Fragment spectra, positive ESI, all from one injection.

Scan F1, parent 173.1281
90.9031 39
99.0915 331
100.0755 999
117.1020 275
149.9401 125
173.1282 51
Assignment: The ion is C8H17N2O2+. Likely class: Carboxylic acids and derivatives. May be an in-source fragment. Retention 0.6 min.

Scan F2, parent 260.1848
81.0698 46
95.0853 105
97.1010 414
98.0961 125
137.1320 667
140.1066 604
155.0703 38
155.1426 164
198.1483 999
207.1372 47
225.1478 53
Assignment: The ion is C13H26NO4+. Retention 2.9 min.

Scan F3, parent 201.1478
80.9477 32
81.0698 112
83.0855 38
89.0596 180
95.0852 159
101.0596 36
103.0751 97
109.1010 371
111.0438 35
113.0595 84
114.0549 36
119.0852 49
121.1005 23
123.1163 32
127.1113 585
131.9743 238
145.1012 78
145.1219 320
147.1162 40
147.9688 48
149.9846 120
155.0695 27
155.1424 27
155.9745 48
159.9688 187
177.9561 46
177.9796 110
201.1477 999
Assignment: Peaks explained: 145.1219 C8H17O2+, 127.1113 C8H15O+, 109.1010 C8H13+. The ion is C11H21O3+. Retention 3.6 min.

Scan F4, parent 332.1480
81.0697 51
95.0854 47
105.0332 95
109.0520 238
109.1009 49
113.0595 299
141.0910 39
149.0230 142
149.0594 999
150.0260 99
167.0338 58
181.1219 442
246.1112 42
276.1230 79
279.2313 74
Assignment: The ion is C18H22NO5+. Retention 4.7 min.

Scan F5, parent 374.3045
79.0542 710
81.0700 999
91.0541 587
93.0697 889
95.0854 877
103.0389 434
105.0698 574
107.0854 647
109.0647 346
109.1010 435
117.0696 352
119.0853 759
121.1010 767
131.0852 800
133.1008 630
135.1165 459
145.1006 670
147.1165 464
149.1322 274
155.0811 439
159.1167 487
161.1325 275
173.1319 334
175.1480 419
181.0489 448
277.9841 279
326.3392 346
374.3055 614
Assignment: Fragments: 131.0852 C10H11+, 95.0854 C7H11+, 93.0697 C7H9+, 81.0700 C6H9+. The ion is C24H40NO2+. Retention 5.8 min.

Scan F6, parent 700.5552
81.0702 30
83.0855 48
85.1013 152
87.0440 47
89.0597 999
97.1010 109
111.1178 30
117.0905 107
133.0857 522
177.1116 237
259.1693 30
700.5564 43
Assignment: Fragments: 177.1116 C8H17O4+, 133.0857 C6H13O3+, 117.0905 C6H13O2+, 97.1010 C7H13+, 89.0597 C4H9O2+, 85.1013 C6H13+. Ion C36H78NO11+, likely [M+NH4]+ of C36H74O11; structure open. Likely class: Organooxygen compounds. Retention 6.9 min.
Candidates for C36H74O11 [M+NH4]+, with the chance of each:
CCCCCCCCCCCCCCCCOCCOCCOCCOCCOCCOCCOCCOCCOCCOCCO 0.50
something else 0.50

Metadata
Organism: Homo sapiens
Acquired on: Q Exactive
Study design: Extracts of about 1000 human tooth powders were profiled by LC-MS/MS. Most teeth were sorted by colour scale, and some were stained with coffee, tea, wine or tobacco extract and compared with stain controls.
Clinical group: no disease reported
Material: tooth powder
Method: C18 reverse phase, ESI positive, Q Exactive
Extract: methanol-water (1:1)
Dataset: phase2 1000 teeth
